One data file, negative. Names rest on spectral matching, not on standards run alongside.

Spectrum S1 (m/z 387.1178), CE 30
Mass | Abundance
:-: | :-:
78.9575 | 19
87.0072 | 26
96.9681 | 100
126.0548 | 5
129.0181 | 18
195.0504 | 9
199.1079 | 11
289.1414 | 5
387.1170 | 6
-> Ion C12H24N2O10P-, likely [M-H]- of C12H25N2O10P; structure open. Estimated probability 0.92. RT 1.4 min.
Annotated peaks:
78.9575 O3P-
87.0072 C3H3O3-
96.9681 H2O4P-
126.0548 C6H8NO2-
129.0181 C5H5O4-
387.1170 C12H24N2O10P- precursor

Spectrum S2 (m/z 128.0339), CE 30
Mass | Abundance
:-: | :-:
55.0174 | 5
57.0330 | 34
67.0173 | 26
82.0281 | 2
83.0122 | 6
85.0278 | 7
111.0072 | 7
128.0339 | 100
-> Composition C5H6NO3-; not identified further. Estimated probability 1.00. RT 1.4 min.
Annotated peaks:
55.0174 C3H3O- (C2H3NO2 lost)
57.0330 C3H5O- (C2HNO2 lost)
67.0173 C4H3O- (CH3NO2 lost)
82.0281 C4H4NO- (CH2O2 lost)
83.0122 C4H3O2- (CH3NO lost)
85.0278 C4H5O2- (HNCO lost)
111.0072 C5H3O3- (NH3 lost)
128.0339 C5H6NO3- precursor

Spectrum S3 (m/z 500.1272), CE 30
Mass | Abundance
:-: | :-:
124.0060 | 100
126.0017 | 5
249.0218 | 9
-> Unassigned. RT 1.4 min.

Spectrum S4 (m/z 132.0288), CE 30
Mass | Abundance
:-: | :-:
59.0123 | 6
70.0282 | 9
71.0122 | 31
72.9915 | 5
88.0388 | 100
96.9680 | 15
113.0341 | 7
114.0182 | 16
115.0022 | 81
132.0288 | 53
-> Composition C4H6NO4-; not identified further. Likely class: Carboxylic acids and derivatives. Estimated probability 0.92. RT 1.4 min.
Annotated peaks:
59.0123 C2H3O2- (C2H3NO2 lost)
70.0282 C3H4NO- (CH2O3 lost)
71.0122 C3H3O2- (CH3NO2 lost)
72.9915 C2HO3- (C2H5NO lost)
88.0388 C3H6NO2- (CO2 lost)
114.0182 C4H4NO3- (H2O lost)
115.0022 C4H3O4- (NH3 lost)
132.0288 C4H6NO4- precursor

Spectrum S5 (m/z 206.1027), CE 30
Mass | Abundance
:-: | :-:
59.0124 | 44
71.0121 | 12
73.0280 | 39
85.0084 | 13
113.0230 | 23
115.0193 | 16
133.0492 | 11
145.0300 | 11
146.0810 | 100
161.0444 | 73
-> Composition C8H16NO5-; not identified further. Estimated probability 0.95. RT 1.5 min.
Annotated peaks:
59.0124 C2H3O2-
71.0121 C3H3O2-
73.0280 C3H5O2-
113.0230 C5H5O3- (C3H11NO2 lost)
133.0492 C5H9O4- (C3H7NO lost)
146.0810 C6H12NO3- (C2H4O2 lost)
161.0444 C6H9O5- (C2H7N lost)

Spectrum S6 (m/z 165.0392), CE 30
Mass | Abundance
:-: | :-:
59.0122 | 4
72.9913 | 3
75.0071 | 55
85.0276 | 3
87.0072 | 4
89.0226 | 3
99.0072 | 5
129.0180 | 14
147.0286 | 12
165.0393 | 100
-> Composition C5H9O6-; not identified further. Likely class: Organooxygen compounds. Estimated probability 1.00. RT 1.4 min.
Annotated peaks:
59.0122 C2H3O2-
72.9913 C2HO3- (C3H8O3 lost)
75.0071 C2H3O3- (C3H6O3 lost)
85.0276 C4H5O2- (CH4O4 lost)
87.0072 C3H3O3- (C2H6O3 lost)
89.0226 C3H5O3- (C2H4O3 lost)
99.0072 C4H3O3- (CH6O3 lost)
129.0180 C5H5O4- (2 H2O lost)
147.0286 C5H7O5- (H2O lost)
165.0393 C5H9O6- precursor

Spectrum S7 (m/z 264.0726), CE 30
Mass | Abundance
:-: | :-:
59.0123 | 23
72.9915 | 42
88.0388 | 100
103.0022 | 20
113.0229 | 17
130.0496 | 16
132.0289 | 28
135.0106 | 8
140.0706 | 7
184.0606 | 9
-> Composition C9H14NO8-; not identified further. This ion alone may not settle the call. Estimated probability 0.90. RT 1.3 min.
Annotated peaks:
59.0123 C2H3O2-
72.9915 C2HO3-
88.0388 C3H6NO2-
103.0022 C3H3O4-
113.0229 C5H5O3-
130.0496 C5H8NO3-
132.0289 C4H6NO4-
140.0706 C7H10NO2-
184.0606 C8H10NO4- (CH4O4 lost)

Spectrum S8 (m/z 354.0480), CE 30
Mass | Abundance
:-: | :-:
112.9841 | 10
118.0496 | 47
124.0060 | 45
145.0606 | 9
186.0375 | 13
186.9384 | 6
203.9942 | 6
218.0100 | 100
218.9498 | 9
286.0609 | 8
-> No annotation. RT 1.5 min.

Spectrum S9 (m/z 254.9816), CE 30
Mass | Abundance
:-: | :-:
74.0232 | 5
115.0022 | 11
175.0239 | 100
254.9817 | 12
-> Ion C6H7O9S-, likely [M-H]- of C6H8O9S; structure open. Estimated probability 0.98. RT 1.4 min.
Annotated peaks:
115.0022 C4H3O4-
175.0239 C6H7O6- (SO3 lost)
254.9817 C6H7O9S- precursor
Possible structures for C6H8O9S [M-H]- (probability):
ascorbic acid 2-sulfate, O=C1OC(C(O)CO)C(O)=C1OS(=O)(=O)O, p=26%
Ascorbic acid 3-sulfate, O=C1OC(C(O)CO)C(OS(=O)(=O)O)=C1O, p=8%
none of these, p=66%

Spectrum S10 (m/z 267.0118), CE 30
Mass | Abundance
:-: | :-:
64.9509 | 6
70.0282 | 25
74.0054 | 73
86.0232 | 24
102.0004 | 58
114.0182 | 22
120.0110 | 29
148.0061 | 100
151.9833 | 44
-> Composition C7H11N2O5S2-; not identified further. Likely class: Carboxylic acids and derivatives. Estimated probability 1.00. RT 1.4 min.
Annotated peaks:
64.9509 HS2-
70.0282 C3H4NO-
74.0054 C2H4NS-
86.0232 C3H4NO2-
102.0004 C3H4NOS-
114.0182 C4H4NO3-
120.0110 C3H6NO2S-
148.0061 C4H6NO3S-
151.9833 C3H6NO2S2-

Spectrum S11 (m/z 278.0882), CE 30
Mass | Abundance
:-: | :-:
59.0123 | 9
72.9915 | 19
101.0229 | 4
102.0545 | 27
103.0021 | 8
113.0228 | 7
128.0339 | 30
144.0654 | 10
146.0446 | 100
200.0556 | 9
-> Composition C10H16NO8-; not identified further. Estimated probability 1.00. RT 1.4 min.
Annotated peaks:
59.0123 C2H3O2-
72.9915 C2HO3-
101.0229 C4H5O3-
102.0545 C4H8NO2-
103.0021 C3H3O4-
113.0228 C5H5O3-
128.0339 C5H6NO3-
144.0654 C6H10NO3-
146.0446 C5H8NO4-
200.0556 C8H10NO5- (C2H6O3 lost)

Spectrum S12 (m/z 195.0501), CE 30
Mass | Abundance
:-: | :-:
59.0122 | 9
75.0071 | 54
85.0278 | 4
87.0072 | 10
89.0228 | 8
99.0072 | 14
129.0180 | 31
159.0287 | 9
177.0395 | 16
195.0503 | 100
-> Level 3: C6H12O7 | [M-H]- | Gluconic acid or isomer | O=C(O)C(O)C(O)C(O)C(O)CO No standard was run, so an isomer is possible. (Organic oxygen compounds / Organooxygen compounds). RT 1.4 min.
Annotated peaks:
59.0122 C2H3O2-
75.0071 C2H3O3-
85.0278 C4H5O2-
87.0072 C3H3O3-
89.0228 C3H5O3-
99.0072 C4H3O3- (C2H8O4 lost)
129.0180 C5H5O4- (CH6O3 lost)
159.0287 C6H7O5- (2 H2O lost)
177.0395 C6H9O6- (H2O lost)
195.0503 C6H11O7- precursor

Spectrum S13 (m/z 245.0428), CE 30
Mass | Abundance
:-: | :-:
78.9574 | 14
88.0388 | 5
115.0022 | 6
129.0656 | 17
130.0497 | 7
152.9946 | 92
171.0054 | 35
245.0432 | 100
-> Composition C6H14O8P-; not identified further. Estimated probability 1.00. RT 1.4 min.
Annotated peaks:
78.9574 O3P-
115.0022 C4H3O4-
152.9946 C3H6O5P- (C3H8O3 lost)
171.0054 C3H8O6P- (C3H6O2 lost)
245.0432 C6H14O8P- precursor

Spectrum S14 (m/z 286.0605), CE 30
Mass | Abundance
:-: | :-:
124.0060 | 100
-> Ion C8H16NO8S-, likely [M-H]- of C8H17NO8S; structure open. Estimated probability 0.99. RT 1.5 min.
Annotated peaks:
124.0060 C2H6NO3S-

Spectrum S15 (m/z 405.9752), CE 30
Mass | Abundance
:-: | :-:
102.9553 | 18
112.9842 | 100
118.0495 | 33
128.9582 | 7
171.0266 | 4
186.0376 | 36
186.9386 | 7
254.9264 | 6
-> No annotation. RT 1.5 min.

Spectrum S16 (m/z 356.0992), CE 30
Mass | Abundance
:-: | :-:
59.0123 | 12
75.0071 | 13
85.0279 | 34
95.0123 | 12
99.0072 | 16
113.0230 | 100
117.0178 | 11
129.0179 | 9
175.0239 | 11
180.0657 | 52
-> Ion C15H18NO9-, likely [M-H]- of C15H19NO9; structure open. Likely class: Organooxygen compounds. Estimated probability 0.97. RT 1.4 min.
Annotated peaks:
59.0123 C2H3O2-
75.0071 C2H3O3-
85.0279 C4H5O2-
95.0123 C5H3O2-
99.0072 C4H3O3-
113.0230 C5H5O3-
117.0178 C4H5O4-
129.0179 C5H5O4-
175.0239 C6H7O6-
180.0657 C9H10NO3-
Possible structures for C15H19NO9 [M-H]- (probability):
2-methoxyacetaminophen glucuronide, COc1cc(OC2OC(C(=O)O)C(O)C(O)C2O)ccc1NC(C)=O, p=7%
COc1cc(NC(C)=O)ccc1OC1OC(C(=O)O)C(O)C(O)C1O, p=4%
none of these, p=89%

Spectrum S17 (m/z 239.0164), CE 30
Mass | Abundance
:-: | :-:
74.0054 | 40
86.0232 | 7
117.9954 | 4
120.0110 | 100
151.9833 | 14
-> [M-H]- of Cystine (C6H12N2O4S2); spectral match. NC(CSSCC(N)C(=O)O)C(=O)O. Compound class: Carboxylic acids and derivatives. RT 1.4 min.
Annotated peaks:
74.0054 C2H4NS-
86.0232 C3H4NO2-
117.9954 C3H4NO2S-
120.0110 C3H6NO2S-
151.9833 C3H6NO2S2- (C3H5NO2 lost)

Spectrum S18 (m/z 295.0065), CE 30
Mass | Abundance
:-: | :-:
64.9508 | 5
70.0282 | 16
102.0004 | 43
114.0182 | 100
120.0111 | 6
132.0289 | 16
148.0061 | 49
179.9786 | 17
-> Ion C8H11N2O6S2-, likely [M-H]- of C8H12N2O6S2; structure open. Likely class: Carboxylic acids and derivatives. Estimated probability 0.97. RT 1.4 min.
Annotated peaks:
64.9508 HS2-
70.0282 C3H4NO-
102.0004 C3H4NOS-
114.0182 C4H4NO3-
120.0111 C3H6NO2S-
132.0289 C4H6NO4-
148.0061 C4H6NO3S-
179.9786 C4H6NO3S2-
Possible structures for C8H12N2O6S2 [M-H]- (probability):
O=CNC(CSSCC(NC=O)C(=O)O)C(=O)O, p=48%
O=CNC(CSSCC(C=O)NC(=O)O)C(=O)O, p=12%
NC(CSSCC(C(=O)O)N(C=O)C=O)C(=O)O, p=6%
none of these, p=34%

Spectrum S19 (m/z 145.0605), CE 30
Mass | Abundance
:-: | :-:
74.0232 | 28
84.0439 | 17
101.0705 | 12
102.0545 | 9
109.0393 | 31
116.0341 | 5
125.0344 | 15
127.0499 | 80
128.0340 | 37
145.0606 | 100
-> [M-H]-, C5H10N2O3, N=C(O)CCC(N)C(=O)O, Glutamine [level 2] The isomer Ala-gly (CC(N)C(=O)NCC(=O)O) fits about as well. (Organic acids and derivatives > Carboxylic acids and derivatives). RT 1.5 min.
Annotated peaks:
74.0232 C2H4NO2- (C3H5NO lost)
84.0439 C4H6NO- (CH3NO2 lost)
101.0705 C4H9N2O- (CO2 lost)
102.0545 C4H8NO2- (HNCO lost)
109.0393 C5H5N2O- (2 H2O lost)
116.0341 C4H6NO3- (CH3N lost)
127.0499 C5H7N2O2- (H2O lost)
128.0340 C5H6NO3- (NH3 lost)
145.0606 C5H9N2O3- precursor

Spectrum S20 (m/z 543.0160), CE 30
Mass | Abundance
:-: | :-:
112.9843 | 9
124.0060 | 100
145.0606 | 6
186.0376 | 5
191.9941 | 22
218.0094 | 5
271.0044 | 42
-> No confident match or formula. RT 1.5 min.

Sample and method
Sample origin: Mus musculus
Mass spectrometer: Thermo Q Exactive Orbitrap
Sample metadata: strain: C57BL/6; method: negative mode; material: kidney; treatment: unilateral ischemia-reperfusion (UIR); time: day 21 after surgery
Study: The metabolomic resetting effect of FG4592 in AKI to CKD transition-day 21
Repository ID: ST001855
